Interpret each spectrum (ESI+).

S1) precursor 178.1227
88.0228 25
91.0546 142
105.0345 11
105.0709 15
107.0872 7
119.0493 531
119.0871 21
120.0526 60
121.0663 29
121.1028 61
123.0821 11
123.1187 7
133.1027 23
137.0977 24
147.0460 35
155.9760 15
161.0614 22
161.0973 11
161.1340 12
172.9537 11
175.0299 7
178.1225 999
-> Ion formula C11H16NO+; adduct and structure open. Estimated probability 1.00. It comes off at 4.0 min.
Assigned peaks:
m/z 91.0546 C7H7+
m/z 119.0493 C8H7O+
m/z 178.1225 precursor

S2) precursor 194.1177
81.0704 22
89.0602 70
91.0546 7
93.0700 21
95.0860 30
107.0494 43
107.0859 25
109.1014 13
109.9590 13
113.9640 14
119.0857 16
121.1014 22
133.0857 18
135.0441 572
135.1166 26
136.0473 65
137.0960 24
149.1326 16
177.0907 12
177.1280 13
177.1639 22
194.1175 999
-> Ion formula C11H16NO2+; adduct and structure open. Estimated probability 0.99. It comes off at 4.0 min.
Assigned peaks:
m/z 95.0860 C7H11+
m/z 107.0494 C7H7O+
m/z 107.0859 C8H11+
m/z 135.0441 C8H7O2+
m/z 135.1166 C10H15+
m/z 137.0960 C9H13O+
m/z 194.1175 precursor

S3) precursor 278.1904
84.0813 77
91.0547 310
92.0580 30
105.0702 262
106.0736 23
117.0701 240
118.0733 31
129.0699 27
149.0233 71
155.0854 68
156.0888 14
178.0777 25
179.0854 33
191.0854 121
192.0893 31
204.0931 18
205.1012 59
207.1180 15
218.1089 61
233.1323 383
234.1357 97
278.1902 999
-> Ion formula C20H24N+; adduct and structure open. Estimated probability 1.00. It comes off at 4.0 min.
Assigned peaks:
m/z 84.0813 C5H10N+
m/z 91.0547 C7H7+
m/z 105.0702 C8H9+
m/z 117.0701 C9H9+
m/z 129.0699 C10H9+
m/z 155.0854 C12H11+
m/z 179.0854 C14H11+
m/z 191.0854 C15H11+
m/z 205.1012 C16H13+
m/z 218.1089 C17H14+•
m/z 233.1323 C18H17+
m/z 278.1902 precursor

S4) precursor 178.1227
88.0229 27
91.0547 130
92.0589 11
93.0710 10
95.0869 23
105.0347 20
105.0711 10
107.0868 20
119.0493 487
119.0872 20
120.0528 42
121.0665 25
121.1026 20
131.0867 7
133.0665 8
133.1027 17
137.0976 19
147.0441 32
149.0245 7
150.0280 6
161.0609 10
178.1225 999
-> Ion formula C11H16NO+; adduct and structure open. Estimated probability 1.00. It comes off at 4.0 min.
Assigned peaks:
m/z 91.0547 C7H7+
m/z 105.0347 C7H5O+
m/z 119.0493 C8H7O+
m/z 178.1225 precursor

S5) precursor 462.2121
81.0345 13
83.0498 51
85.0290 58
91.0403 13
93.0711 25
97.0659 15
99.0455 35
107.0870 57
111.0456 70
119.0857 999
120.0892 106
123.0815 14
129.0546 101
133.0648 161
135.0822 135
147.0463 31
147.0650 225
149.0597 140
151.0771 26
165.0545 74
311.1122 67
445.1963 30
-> C24H32NO8+; most likely C24H28O8 as [M+NH4]+. No structure assigned. Estimated probability 0.97. It comes off at 4.1 min.
Assigned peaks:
m/z 83.0498 C5H7O+
m/z 85.0290 C4H5O2+
m/z 119.0857 C9H11+
m/z 129.0546 C6H9O3+
m/z 133.0648 C9H9O+
m/z 147.0650 C6H11O4+
m/z 149.0597 C9H9O2+
m/z 165.0545 C9H9O3+
m/z 311.1122 C15H19O7+

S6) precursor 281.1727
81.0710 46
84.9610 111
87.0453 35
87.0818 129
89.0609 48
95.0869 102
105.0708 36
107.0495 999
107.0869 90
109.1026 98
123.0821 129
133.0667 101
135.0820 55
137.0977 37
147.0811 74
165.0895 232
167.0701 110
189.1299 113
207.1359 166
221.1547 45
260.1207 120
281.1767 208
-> No confident match or formula. It comes off at 4.1 min.

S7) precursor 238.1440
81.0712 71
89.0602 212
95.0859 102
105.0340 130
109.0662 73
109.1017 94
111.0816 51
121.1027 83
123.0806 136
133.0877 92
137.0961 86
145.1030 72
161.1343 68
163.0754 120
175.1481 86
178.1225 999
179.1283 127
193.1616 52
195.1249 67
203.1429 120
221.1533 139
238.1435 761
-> Ion formula C13H20NO3+; adduct and structure open. Estimated probability 0.92. It comes off at 4.1 min.
Assigned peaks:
m/z 95.0859 C7H11+
m/z 105.0340 C7H5O+
m/z 109.1017 C8H13+
m/z 111.0816 C7H11O+
m/z 123.0806 C8H11O+
m/z 137.0961 C9H13O+
m/z 163.0754 C10H11O2+
m/z 178.1225 C11H16NO+
m/z 238.1435 precursor

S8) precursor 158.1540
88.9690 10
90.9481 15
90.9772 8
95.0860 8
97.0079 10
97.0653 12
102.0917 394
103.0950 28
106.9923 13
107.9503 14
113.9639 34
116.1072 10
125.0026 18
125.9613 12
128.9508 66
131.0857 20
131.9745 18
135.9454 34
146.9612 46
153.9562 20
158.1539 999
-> C9H20NO+; most likely C9H19NO as [M+H]+. No structure assigned. Estimated probability 0.96. It comes off at 4.1 min.
Assigned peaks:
m/z 102.0917 C5H12NO+
m/z 158.1539 precursor

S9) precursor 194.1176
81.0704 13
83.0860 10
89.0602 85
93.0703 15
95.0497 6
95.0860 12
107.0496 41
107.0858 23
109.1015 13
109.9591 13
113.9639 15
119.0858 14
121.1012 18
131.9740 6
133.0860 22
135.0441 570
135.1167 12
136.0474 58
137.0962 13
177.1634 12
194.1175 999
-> Ion formula C11H16NO2+; adduct and structure open. Estimated probability 0.99. It comes off at 4.1 min.
Assigned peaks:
m/z 107.0496 C7H7O+
m/z 107.0858 C8H11+
m/z 135.0441 C8H7O2+
m/z 194.1175 precursor

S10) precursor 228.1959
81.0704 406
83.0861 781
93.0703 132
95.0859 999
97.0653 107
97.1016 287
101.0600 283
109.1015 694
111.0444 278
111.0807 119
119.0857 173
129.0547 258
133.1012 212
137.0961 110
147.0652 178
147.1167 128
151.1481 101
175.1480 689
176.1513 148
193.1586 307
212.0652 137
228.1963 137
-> Ion formula C13H26NO2+; adduct and structure open. Class: Fatty Acyls. Estimated probability 1.00. It comes off at 4.1 min.
Assigned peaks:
m/z 81.0704 C6H9+
m/z 83.0861 C6H11+
m/z 93.0703 C7H9+
m/z 95.0859 C7H11+
m/z 97.0653 C6H9O+
m/z 97.1016 C7H13+
m/z 101.0600 C5H9O2+
m/z 109.1015 C8H13+
m/z 111.0444 C6H7O2+
m/z 111.0807 C7H11O+
m/z 119.0857 C9H11+
m/z 133.1012 C10H13+
m/z 147.1167 C11H15+
m/z 151.1481 C11H19+
m/z 175.1480 C13H19+
m/z 193.1586 C13H21O+
m/z 228.1963 precursor

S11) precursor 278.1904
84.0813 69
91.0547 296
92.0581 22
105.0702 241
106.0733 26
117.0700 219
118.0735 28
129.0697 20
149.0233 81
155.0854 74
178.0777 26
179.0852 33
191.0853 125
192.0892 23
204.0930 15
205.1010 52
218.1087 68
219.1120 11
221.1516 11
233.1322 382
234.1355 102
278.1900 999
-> Ion formula C20H24N+; adduct and structure open. Estimated probability 1.00. It comes off at 4.1 min.
Assigned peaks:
m/z 84.0813 C5H10N+
m/z 91.0547 C7H7+
m/z 105.0702 C8H9+
m/z 117.0700 C9H9+
m/z 129.0697 C10H9+
m/z 155.0854 C12H11+
m/z 179.0852 C14H11+
m/z 191.0853 C15H11+
m/z 205.1010 C16H13+
m/z 218.1087 C17H14+•
m/z 233.1322 C18H17+
m/z 278.1900 precursor

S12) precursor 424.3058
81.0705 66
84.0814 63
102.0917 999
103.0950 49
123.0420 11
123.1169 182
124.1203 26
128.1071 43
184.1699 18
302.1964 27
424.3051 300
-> Ion formula C24H42NO5+; adduct and structure open. Estimated probability 0.99. It comes off at 4.1 min.
Assigned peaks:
m/z 81.0705 C6H9+
m/z 84.0814 C5H10N+
m/z 102.0917 C5H12NO+
m/z 128.1071 C7H14NO+
m/z 424.3051 precursor

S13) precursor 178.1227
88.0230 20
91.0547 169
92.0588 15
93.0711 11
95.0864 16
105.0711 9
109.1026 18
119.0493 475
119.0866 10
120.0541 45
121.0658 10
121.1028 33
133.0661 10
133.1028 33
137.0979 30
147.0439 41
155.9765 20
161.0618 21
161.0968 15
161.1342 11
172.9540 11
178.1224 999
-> Ion formula C11H16NO+; adduct and structure open. Estimated probability 1.00. It comes off at 4.1 min.
Assigned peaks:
m/z 91.0547 C7H7+
m/z 119.0493 C8H7O+
m/z 178.1224 precursor

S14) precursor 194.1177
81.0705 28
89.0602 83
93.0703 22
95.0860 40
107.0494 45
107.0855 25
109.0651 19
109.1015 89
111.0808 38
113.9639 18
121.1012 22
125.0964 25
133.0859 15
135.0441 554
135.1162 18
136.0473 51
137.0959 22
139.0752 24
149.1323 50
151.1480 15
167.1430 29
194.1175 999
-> Ion formula C11H16NO2+; adduct and structure open. Estimated probability 1.00. It comes off at 4.2 min.
Assigned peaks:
m/z 81.0705 C6H9+
m/z 93.0703 C7H9+
m/z 95.0860 C7H11+
m/z 107.0494 C7H7O+
m/z 107.0855 C8H11+
m/z 109.1015 C8H13+
m/z 111.0808 C7H11O+
m/z 125.0964 C8H13O+
m/z 135.0441 C8H7O2+
m/z 137.0959 C9H13O+
m/z 139.0752 C8H11O2+
m/z 194.1175 precursor

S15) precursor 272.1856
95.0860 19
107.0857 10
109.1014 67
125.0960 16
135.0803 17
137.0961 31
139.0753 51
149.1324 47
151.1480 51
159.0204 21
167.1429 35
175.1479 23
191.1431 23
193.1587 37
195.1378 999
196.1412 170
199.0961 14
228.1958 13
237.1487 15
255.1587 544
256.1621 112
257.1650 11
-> Ion formula C14H26NO4+; adduct and structure open. Estimated probability 1.00. It comes off at 4.2 min.
Assigned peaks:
m/z 109.1014 C8H13+
m/z 139.0753 C8H11O2+
m/z 149.1324 C11H17+
m/z 151.1480 C11H19+
m/z 195.1378 C12H19O2+
m/z 255.1587 C14H23O4+

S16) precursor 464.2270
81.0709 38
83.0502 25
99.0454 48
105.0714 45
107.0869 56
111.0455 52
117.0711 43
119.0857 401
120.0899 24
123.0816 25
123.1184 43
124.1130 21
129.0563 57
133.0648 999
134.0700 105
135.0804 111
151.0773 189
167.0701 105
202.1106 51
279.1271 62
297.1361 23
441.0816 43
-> No annotation. It comes off at 4.2 min.

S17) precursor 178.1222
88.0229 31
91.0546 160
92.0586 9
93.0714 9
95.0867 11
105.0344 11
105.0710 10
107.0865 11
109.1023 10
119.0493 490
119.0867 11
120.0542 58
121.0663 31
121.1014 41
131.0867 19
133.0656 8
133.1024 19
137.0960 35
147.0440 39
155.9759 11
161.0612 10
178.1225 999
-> Ion formula C11H16NO+; adduct and structure open. Estimated probability 1.00. It comes off at 4.3 min.
Assigned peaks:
m/z 91.0546 C7H7+
m/z 119.0493 C8H7O+
m/z 121.1014 C9H13+
m/z 137.0960 C9H13O+
m/z 178.1225 precursor

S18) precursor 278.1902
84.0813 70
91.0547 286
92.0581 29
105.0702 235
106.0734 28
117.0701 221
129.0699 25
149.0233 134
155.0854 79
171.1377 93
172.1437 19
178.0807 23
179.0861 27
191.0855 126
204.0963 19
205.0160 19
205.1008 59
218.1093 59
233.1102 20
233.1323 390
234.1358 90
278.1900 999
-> Ion formula C20H24N+; adduct and structure open. Estimated probability 1.00. It comes off at 4.3 min.
Assigned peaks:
m/z 84.0813 C5H10N+
m/z 91.0547 C7H7+
m/z 105.0702 C8H9+
m/z 117.0701 C9H9+
m/z 129.0699 C10H9+
m/z 155.0854 C12H11+
m/z 179.0861 C14H11+
m/z 191.0855 C15H11+
m/z 205.1008 C16H13+
m/z 218.1093 C17H14+•
m/z 233.1323 C18H17+
m/z 278.1900 precursor

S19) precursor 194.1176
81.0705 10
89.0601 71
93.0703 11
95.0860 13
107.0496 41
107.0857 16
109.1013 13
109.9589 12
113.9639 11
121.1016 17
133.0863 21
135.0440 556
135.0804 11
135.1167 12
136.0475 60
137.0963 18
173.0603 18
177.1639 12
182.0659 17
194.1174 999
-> Ion formula C11H16NO2+; adduct and structure open. Estimated probability 0.99. It comes off at 4.3 min.
Assigned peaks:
m/z 107.0496 C7H7O+
m/z 135.0440 C8H7O2+
m/z 194.1174 precursor

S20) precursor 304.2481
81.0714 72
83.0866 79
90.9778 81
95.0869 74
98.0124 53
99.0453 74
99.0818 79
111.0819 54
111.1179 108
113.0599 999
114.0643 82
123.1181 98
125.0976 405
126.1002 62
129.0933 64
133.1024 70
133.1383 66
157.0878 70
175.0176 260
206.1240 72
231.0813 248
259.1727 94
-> Ion formula C16H34NO4+; adduct and structure open. Estimated probability 0.94. It comes off at 4.3 min.
Assigned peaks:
m/z 83.0866 C6H11+
m/z 99.0453 C5H7O2+
m/z 111.1179 C8H15+
m/z 113.0599 C6H9O2+
m/z 133.1024 C10H13+

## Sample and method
Listed for the study as a whole: Homo sapiens, environmental samples
Instrument: Orbitrap (Q-Exactive)
Study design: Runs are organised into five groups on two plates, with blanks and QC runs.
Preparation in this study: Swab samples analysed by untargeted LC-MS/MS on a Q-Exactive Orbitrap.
Sample metadata: material: swab
